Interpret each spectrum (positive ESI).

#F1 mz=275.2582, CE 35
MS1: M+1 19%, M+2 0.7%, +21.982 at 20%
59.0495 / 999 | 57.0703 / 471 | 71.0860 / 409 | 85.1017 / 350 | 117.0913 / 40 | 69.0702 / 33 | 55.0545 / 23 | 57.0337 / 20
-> C16H35O3+; most likely C16H34O3 as [M+H]+. No structure assigned. Confidence 0.99. Eluted at 235 s.
Peaks:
m/z 57.0703 C4H9+
m/z 59.0495 C3H7O+
m/z 71.0860 C5H11+
m/z 85.1017 C6H13+
m/z 117.0913 C6H13O2+
Structure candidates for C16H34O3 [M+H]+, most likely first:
1-(1-decoxypropan-2-yloxy)propan-2-ol, CCCCCCCCCCOCC(C)OCC(C)O: 0.11
CC(C)CCCC(C)CCOCC(C)OCC(C)O (in silico): 0.08
not listed: 0.81

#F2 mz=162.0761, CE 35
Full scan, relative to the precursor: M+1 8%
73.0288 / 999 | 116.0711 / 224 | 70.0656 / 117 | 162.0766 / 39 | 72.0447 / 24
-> Ion formula C6H12NO4+; adduct and structure open. Confidence 0.99. Eluted at 228 s.
Peaks:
m/z 70.0656 C4H8N+ (C2H4O4 lost)
m/z 73.0288 C3H5O2+ (C3H7NO2 lost)
m/z 116.0711 C5H10NO2+ (CH2O2 lost)
m/z 162.0766 C6H12NO4+ (precursor)

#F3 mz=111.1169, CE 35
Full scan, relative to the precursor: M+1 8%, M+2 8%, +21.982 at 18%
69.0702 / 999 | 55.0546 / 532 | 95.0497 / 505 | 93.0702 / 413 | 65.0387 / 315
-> Ion formula C8H15+; adduct and structure open. Confidence 0.99. Eluted at 238 s.
Peaks:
m/z 55.0546 C4H7+ (C4H8 lost)
m/z 69.0702 C5H9+ (C3H6 lost)

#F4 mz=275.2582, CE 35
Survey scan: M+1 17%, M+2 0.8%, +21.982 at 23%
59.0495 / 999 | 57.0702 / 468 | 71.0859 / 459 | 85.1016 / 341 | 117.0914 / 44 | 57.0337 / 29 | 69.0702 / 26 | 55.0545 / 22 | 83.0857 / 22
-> C16H35O3+; most likely C16H34O3 as [M+H]+. No structure assigned. Confidence 0.99. Eluted at 230 s.
Peaks:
m/z 57.0702 C4H9+
m/z 59.0495 C3H7O+
m/z 71.0859 C5H11+
m/z 85.1016 C6H13+
m/z 117.0914 C6H13O2+
Structure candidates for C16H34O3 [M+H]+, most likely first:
1-(1-decoxypropan-2-yloxy)propan-2-ol, CCCCCCCCCCOCC(C)OCC(C)O: 0.11
CC(C)CCCC(C)CCOCC(C)OCC(C)O (in silico): 0.08
not listed: 0.81

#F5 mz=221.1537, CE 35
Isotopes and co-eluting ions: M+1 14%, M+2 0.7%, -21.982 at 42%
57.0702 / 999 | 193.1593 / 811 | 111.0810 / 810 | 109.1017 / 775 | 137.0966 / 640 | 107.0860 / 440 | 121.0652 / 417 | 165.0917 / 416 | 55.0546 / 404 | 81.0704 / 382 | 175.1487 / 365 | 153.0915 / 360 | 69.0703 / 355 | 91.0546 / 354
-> Ion formula C14H21O2+; adduct and structure open. Confidence 1.00. Eluted at 233 s.
Peaks:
m/z 55.0546 C4H7+
m/z 57.0702 C4H9+
m/z 69.0703 C5H9+
m/z 81.0704 C6H9+
m/z 91.0546 C7H7+
m/z 107.0860 C8H11+
m/z 109.1017 C8H13+
m/z 111.0810 C7H11O+
m/z 121.0652 C8H9O+
m/z 137.0966 C9H13O+ (C5H8O lost)
m/z 153.0915 C9H13O2+ (C5H8 lost)
m/z 165.0917 C10H13O2+ (C4H8 lost)
m/z 175.1487 C13H19+ (CH2O2 lost)
m/z 193.1593 C13H21O+ (CO lost)

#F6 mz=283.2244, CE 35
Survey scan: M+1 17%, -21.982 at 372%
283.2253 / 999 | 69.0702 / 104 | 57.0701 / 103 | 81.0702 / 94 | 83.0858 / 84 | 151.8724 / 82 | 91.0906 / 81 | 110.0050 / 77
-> C15H32NaO3+; most likely C15H32O3 as [M+Na]+. No structure assigned. This ion alone may not settle the call. Confidence 0.90. Eluted at 231 s.
Peaks:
m/z 57.0701 C4H9+
m/z 69.0702 C5H9+
m/z 81.0702 C6H9+
m/z 83.0858 C6H11+
m/z 283.2253 C15H32NaO3+ (precursor)

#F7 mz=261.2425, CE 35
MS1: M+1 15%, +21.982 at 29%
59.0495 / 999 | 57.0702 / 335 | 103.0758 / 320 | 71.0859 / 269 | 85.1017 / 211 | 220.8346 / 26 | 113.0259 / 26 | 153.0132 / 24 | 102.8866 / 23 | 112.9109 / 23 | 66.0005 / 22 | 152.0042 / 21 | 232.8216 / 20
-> C15H33O3+; most likely C15H32O3 as [M+H]+. No structure assigned. Confidence 0.96. Eluted at 236 s.
Peaks:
m/z 57.0702 C4H9+
m/z 59.0495 C3H7O+
m/z 71.0859 C5H11+
m/z 85.1017 C6H13+
m/z 103.0758 C5H11O2+
Structure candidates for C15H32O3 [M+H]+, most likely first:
1-[2-(2-methoxyethoxy)ethoxy]decane, CCCCCCCCCCOCCOCCOC: 0.45
not listed: 0.55

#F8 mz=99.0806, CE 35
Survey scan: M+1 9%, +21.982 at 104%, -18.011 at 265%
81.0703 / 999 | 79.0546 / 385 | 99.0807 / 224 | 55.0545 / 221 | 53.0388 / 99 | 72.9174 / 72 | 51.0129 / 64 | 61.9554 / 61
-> C6H11O+; most likely C6H10O as [M+H]+. No structure assigned. Confidence 0.77. Eluted at 227 s.
Peaks:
m/z 53.0388 C4H5+ (C2H6O lost)
m/z 55.0545 C4H7+ (C2H4O lost)
m/z 81.0703 C6H9+ (H2O lost)
m/z 99.0807 C6H11O+ (precursor)
Structure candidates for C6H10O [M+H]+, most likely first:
Cyclohexanone, O=C1CCCCC1: 0.21
3-methylcyclopentanone, CC1CCC(=O)C1: 0.08
4-hexen-3-one, CC=CC(=O)CC: 0.07
not listed: 0.64

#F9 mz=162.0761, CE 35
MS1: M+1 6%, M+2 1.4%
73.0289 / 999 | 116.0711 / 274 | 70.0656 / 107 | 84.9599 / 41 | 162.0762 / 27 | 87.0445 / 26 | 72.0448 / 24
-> Ion formula C6H12NO4+; adduct and structure open. Confidence 0.99. Eluted at 223 s.
Peaks:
m/z 70.0656 C4H8N+ (C2H4O4 lost)
m/z 73.0289 C3H5O2+ (C3H7NO2 lost)
m/z 116.0711 C5H10NO2+ (CH2O2 lost)
m/z 162.0762 C6H12NO4+ (precursor)

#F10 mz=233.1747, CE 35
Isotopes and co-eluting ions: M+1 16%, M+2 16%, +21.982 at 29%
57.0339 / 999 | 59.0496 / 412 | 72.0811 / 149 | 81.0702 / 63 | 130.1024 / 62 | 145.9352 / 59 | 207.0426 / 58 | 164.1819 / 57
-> Ion formula C12H25O4+; adduct and structure open. Confidence 0.98. Eluted at 238 s.
Peaks:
m/z 57.0339 C3H5O+
m/z 59.0496 C3H7O+
m/z 81.0702 C6H9+
Structure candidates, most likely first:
C=CCOCC(C)OCC(C)OCC(C)O as [M+H]+: 0.05
Tetrapropylene glycol, CC(O)COC(C)COC(C)COC(C)CO as [M+H-H2O]+: 0.05
not listed: 0.90

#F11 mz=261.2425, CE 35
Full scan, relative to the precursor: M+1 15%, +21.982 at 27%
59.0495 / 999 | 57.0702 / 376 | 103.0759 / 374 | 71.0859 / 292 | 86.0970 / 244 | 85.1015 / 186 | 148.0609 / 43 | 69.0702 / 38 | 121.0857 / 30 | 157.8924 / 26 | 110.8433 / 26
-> Level 4: C15H32O3 | [M+H]+. Eluted at 230 s.
Peaks:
m/z 57.0702 C4H9+
m/z 59.0495 C3H7O+
m/z 71.0859 C5H11+
m/z 85.1015 C6H13+
m/z 103.0759 C5H11O2+

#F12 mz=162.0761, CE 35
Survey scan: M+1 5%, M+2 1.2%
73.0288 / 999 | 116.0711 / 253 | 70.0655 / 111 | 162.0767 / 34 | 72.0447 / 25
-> Ion formula C6H12NO4+; adduct and structure open. Confidence 0.99. Eluted at 234 s.
Peaks:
m/z 70.0655 C4H8N+ (C2H4O4 lost)
m/z 73.0288 C3H5O2+ (C3H7NO2 lost)
m/z 116.0711 C5H10NO2+ (CH2O2 lost)
m/z 162.0767 C6H12NO4+ (precursor)

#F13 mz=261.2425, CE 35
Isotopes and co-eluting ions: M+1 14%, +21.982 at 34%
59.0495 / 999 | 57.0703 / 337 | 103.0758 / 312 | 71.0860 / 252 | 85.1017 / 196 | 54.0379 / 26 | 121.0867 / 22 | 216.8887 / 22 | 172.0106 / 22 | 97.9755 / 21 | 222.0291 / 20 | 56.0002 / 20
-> C15H33O3+; most likely C15H32O3 as [M+H]+. No structure assigned. Confidence 0.97. Eluted at 225 s.
Peaks:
m/z 57.0703 C4H9+
m/z 59.0495 C3H7O+
m/z 71.0860 C5H11+
m/z 85.1017 C6H13+
m/z 103.0758 C5H11O2+
Structure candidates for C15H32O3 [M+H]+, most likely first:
1-[2-(2-methoxyethoxy)ethoxy]decane, CCCCCCCCCCOCCOCCOC: 0.45
not listed: 0.55

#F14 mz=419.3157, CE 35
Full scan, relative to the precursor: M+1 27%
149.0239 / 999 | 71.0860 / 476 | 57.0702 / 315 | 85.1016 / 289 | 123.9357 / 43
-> Ion C26H43O4+; neutral C26H42O4, RDBE 6; structure open. Eluted at 225 s.
Peaks:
m/z 57.0702 C4H9+
m/z 71.0860 C5H11+
m/z 85.1016 C6H13+
m/z 149.0239 C8H5O3+

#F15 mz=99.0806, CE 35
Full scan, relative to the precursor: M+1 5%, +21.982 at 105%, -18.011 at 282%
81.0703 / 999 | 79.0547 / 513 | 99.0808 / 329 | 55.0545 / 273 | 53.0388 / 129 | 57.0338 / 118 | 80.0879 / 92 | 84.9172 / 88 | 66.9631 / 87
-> C6H11O+; most likely C6H10O as [M+H]+. No structure assigned. Confidence 0.77. Eluted at 233 s.
Peaks:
m/z 53.0388 C4H5+ (C2H6O lost)
m/z 55.0545 C4H7+ (C2H4O lost)
m/z 57.0338 C3H5O+ (C3H6 lost)
m/z 81.0703 C6H9+ (H2O lost)
m/z 99.0808 C6H11O+ (precursor)
Structure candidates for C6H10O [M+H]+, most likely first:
Cyclohexanone, O=C1CCCCC1: 0.21
3-methylcyclopentanone, CC1CCC(=O)C1: 0.08
4-hexen-3-one, CC=CC(=O)CC: 0.07
not listed: 0.64

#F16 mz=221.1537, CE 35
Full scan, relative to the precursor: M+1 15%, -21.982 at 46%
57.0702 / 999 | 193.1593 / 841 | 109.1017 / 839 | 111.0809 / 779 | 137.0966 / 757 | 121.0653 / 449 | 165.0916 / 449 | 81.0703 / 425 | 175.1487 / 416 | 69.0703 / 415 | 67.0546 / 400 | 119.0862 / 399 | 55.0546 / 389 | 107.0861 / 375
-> Ion formula C14H21O2+; adduct and structure open. Confidence 1.00. Eluted at 228 s.
Peaks:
m/z 55.0546 C4H7+
m/z 57.0702 C4H9+
m/z 67.0546 C5H7+
m/z 69.0703 C5H9+
m/z 81.0703 C6H9+
m/z 107.0861 C8H11+
m/z 109.1017 C8H13+
m/z 111.0809 C7H11O+
m/z 119.0862 C9H11+
m/z 121.0653 C8H9O+
m/z 137.0966 C9H13O+ (C5H8O lost)
m/z 165.0916 C10H13O2+ (C4H8 lost)
m/z 175.1487 C13H19+ (CH2O2 lost)
m/z 193.1593 C13H21O+ (CO lost)

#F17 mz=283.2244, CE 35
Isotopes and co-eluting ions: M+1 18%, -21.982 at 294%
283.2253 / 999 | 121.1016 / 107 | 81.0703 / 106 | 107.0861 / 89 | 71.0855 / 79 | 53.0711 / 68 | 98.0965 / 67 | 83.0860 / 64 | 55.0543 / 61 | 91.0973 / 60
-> C15H32NaO3+; most likely C15H32O3 as [M+Na]+. No structure assigned. This ion alone may not settle the call. Confidence 0.90. Eluted at 226 s.
Peaks:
m/z 55.0543 C4H7+
m/z 71.0855 C5H11+
m/z 81.0703 C6H9+
m/z 83.0860 C6H11+
m/z 107.0861 C8H11+
m/z 121.1016 C9H13+
m/z 283.2253 C15H32NaO3+ (precursor)

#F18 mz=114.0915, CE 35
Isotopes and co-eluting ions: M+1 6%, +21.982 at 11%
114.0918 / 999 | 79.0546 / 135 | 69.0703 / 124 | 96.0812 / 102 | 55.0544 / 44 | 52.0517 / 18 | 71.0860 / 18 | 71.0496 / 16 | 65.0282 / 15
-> Ion formula C6H12NO+; adduct and structure open. Confidence 1.00. Eluted at 235 s.
Peaks:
m/z 55.0544 C4H7+ (C2H5NO lost)
m/z 69.0703 C5H9+ (CH3NO lost)
m/z 71.0496 C4H7O+ (C2H5N lost)
m/z 71.0860 C5H11+ (HNCO lost)
m/z 79.0546 C6H7+ (H2O + NH3 lost)
m/z 96.0812 C6H10N+ (H2O lost)
m/z 114.0918 C6H12NO+ (precursor)

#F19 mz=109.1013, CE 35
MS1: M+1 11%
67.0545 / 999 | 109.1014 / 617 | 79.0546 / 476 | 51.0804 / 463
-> Ion formula C8H13+; adduct and structure open. Confidence 0.94. Eluted at 225 s.
Peaks:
m/z 67.0545 C5H7+ (C3H6 lost)
m/z 79.0546 C6H7+ (C2H6 lost)
m/z 109.1014 C8H13+ (precursor)

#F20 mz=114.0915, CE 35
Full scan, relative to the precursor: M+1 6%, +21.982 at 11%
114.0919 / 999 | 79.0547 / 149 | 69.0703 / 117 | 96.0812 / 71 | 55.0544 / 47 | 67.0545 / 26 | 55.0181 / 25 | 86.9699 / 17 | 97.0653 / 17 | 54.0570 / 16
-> Ion formula C6H12NO+; adduct and structure open. Confidence 1.00. Eluted at 225 s.
Peaks:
m/z 55.0181 C3H3O+ (C3H9N lost)
m/z 55.0544 C4H7+ (C2H5NO lost)
m/z 67.0545 C5H7+ (CH5NO lost)
m/z 69.0703 C5H9+ (CH3NO lost)
m/z 79.0547 C6H7+ (H2O + NH3 lost)
m/z 96.0812 C6H10N+ (H2O lost)
m/z 97.0653 C6H9O+ (NH3 lost)
m/z 114.0919 C6H12NO+ (precursor)

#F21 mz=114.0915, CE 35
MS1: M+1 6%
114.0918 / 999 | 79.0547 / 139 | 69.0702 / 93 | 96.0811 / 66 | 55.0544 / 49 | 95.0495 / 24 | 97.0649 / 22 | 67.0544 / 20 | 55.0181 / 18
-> Ion formula C6H12NO+; adduct and structure open. Confidence 1.00. Eluted at 230 s.
Peaks:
m/z 55.0181 C3H3O+ (C3H9N lost)
m/z 55.0544 C4H7+ (C2H5NO lost)
m/z 67.0544 C5H7+ (CH5NO lost)
m/z 69.0702 C5H9+ (CH3NO lost)
m/z 79.0547 C6H7+ (H2O + NH3 lost)
m/z 96.0811 C6H10N+ (H2O lost)
m/z 97.0649 C6H9O+ (NH3 lost)
m/z 114.0918 C6H12NO+ (precursor)

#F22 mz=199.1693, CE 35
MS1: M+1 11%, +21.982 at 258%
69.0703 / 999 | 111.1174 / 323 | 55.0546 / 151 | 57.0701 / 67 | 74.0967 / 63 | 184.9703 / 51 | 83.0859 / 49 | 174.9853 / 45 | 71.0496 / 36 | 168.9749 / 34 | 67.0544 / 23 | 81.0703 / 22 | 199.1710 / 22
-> Ion formula C12H23O2+; adduct and structure open. Confidence 1.00. Eluted at 223 s.
Peaks:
m/z 55.0546 C4H7+
m/z 57.0701 C4H9+
m/z 69.0703 C5H9+
m/z 83.0859 C6H11+
m/z 111.1174 C8H15+ (C4H8O2 lost)
m/z 199.1710 C12H23O2+ (precursor)

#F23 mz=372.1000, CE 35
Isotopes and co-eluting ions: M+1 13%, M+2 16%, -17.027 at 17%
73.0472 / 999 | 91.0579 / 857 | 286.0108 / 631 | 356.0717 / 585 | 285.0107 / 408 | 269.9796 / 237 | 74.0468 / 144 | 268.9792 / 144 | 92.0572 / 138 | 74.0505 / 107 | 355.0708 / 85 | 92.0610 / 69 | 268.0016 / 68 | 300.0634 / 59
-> Not annotated. Eluted at 225 s.

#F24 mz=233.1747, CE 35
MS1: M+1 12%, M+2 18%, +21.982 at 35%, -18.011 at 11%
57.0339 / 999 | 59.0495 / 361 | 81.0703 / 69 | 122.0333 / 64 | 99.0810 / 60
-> Ion formula C12H25O4+; adduct and structure open. Confidence 0.98. Eluted at 232 s.
Peaks:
m/z 57.0339 C3H5O+
m/z 59.0495 C3H7O+
m/z 81.0703 C6H9+
m/z 99.0810 C6H11O+
Structure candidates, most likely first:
C=CCOCC(C)OCC(C)OCC(C)O as [M+H]+: 0.05
Tetrapropylene glycol, CC(O)COC(C)COC(C)COC(C)CO as [M+H-H2O]+: 0.05
not listed: 0.90

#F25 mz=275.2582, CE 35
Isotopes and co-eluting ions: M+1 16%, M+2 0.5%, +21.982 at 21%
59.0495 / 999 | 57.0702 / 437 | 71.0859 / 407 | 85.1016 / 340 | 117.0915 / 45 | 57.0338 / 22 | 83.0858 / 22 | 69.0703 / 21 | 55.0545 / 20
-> C16H35O3+; most likely C16H34O3 as [M+H]+. No structure assigned. Confidence 0.99. Eluted at 225 s.
Peaks:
m/z 57.0702 C4H9+
m/z 59.0495 C3H7O+
m/z 71.0859 C5H11+
m/z 85.1016 C6H13+
m/z 117.0915 C6H13O2+
Structure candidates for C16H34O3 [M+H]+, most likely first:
1-(1-decoxypropan-2-yloxy)propan-2-ol, CCCCCCCCCCOCC(C)OCC(C)O: 0.11
CC(C)CCCC(C)CCOCC(C)OCC(C)O (in silico): 0.08
not listed: 0.81

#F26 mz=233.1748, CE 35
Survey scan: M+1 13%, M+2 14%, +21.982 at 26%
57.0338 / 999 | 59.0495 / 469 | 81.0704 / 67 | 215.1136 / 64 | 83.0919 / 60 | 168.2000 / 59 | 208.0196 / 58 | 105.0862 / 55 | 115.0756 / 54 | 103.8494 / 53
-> Ion formula C12H25O4+; adduct and structure open. Confidence 0.98. Eluted at 226 s.
Peaks:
m/z 57.0338 C3H5O+
m/z 59.0495 C3H7O+
m/z 81.0704 C6H9+
m/z 115.0756 C6H11O2+
Structure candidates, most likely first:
C=CCOCC(C)OCC(C)OCC(C)O as [M+H]+: 0.05
Tetrapropylene glycol, CC(O)COC(C)COC(C)COC(C)CO as [M+H-H2O]+: 0.05
not listed: 0.90

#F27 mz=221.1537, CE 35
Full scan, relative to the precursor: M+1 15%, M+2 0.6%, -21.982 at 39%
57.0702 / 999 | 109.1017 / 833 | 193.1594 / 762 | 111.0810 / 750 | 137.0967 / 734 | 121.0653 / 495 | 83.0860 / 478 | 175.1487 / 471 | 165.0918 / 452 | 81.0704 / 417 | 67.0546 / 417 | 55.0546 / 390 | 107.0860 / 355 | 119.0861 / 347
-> Ion formula C14H21O2+; adduct and structure open. Confidence 1.00. Eluted at 223 s.
Peaks:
m/z 55.0546 C4H7+
m/z 57.0702 C4H9+
m/z 67.0546 C5H7+
m/z 81.0704 C6H9+
m/z 83.0860 C6H11+
m/z 107.0860 C8H11+
m/z 109.1017 C8H13+
m/z 111.0810 C7H11O+
m/z 119.0861 C9H11+
m/z 121.0653 C8H9O+
m/z 137.0967 C9H13O+ (C5H8O lost)
m/z 165.0918 C10H13O2+ (C4H8 lost)
m/z 175.1487 C13H19+ (CH2O2 lost)
m/z 193.1594 C13H21O+ (CO lost)

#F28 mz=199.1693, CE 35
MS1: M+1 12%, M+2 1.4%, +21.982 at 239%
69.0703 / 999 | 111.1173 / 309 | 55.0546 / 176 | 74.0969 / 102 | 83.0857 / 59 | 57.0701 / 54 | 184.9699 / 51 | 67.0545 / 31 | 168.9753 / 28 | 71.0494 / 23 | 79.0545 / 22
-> Ion formula C12H23O2+; adduct and structure open. Confidence 1.00. Eluted at 233 s.
Peaks:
m/z 55.0546 C4H7+
m/z 57.0701 C4H9+
m/z 69.0703 C5H9+
m/z 83.0857 C6H11+
m/z 111.1173 C8H15+ (C4H8O2 lost)

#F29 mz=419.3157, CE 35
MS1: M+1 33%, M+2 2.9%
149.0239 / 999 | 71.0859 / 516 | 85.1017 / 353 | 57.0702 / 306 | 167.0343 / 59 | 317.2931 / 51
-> Formula only (level 4): C26H42O4, [M+H]+. Eluted at 236 s.
Peaks:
m/z 57.0702 C4H9+
m/z 71.0859 C5H11+
m/z 85.1017 C6H13+
m/z 149.0239 C8H5O3+
m/z 167.0343 C8H7O4+

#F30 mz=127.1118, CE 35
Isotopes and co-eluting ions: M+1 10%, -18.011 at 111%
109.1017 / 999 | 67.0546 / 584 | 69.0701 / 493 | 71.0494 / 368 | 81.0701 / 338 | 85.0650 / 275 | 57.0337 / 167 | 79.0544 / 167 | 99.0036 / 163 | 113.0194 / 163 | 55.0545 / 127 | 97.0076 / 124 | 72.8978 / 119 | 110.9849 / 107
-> C8H15O+; most likely C8H14O as [M+H]+. No structure assigned. Confidence 0.91. Eluted at 231 s.
Peaks:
m/z 55.0545 C4H7+ (C4H8O lost)
m/z 57.0337 C3H5O+ (C5H10 lost)
m/z 67.0546 C5H7+ (C3H8O lost)
m/z 69.0701 C5H9+ (C3H6O lost)
m/z 71.0494 C4H7O+ (C4H8 lost)
m/z 79.0544 C6H7+ (C2H8O lost)
m/z 81.0701 C6H9+ (C2H6O lost)
m/z 85.0650 C5H9O+ (C3H6 lost)
m/z 109.1017 C8H13+ (H2O lost)

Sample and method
Source: Vibrio cholerae
Mass spectrometer: Thermo Fusion Orbitrap
Study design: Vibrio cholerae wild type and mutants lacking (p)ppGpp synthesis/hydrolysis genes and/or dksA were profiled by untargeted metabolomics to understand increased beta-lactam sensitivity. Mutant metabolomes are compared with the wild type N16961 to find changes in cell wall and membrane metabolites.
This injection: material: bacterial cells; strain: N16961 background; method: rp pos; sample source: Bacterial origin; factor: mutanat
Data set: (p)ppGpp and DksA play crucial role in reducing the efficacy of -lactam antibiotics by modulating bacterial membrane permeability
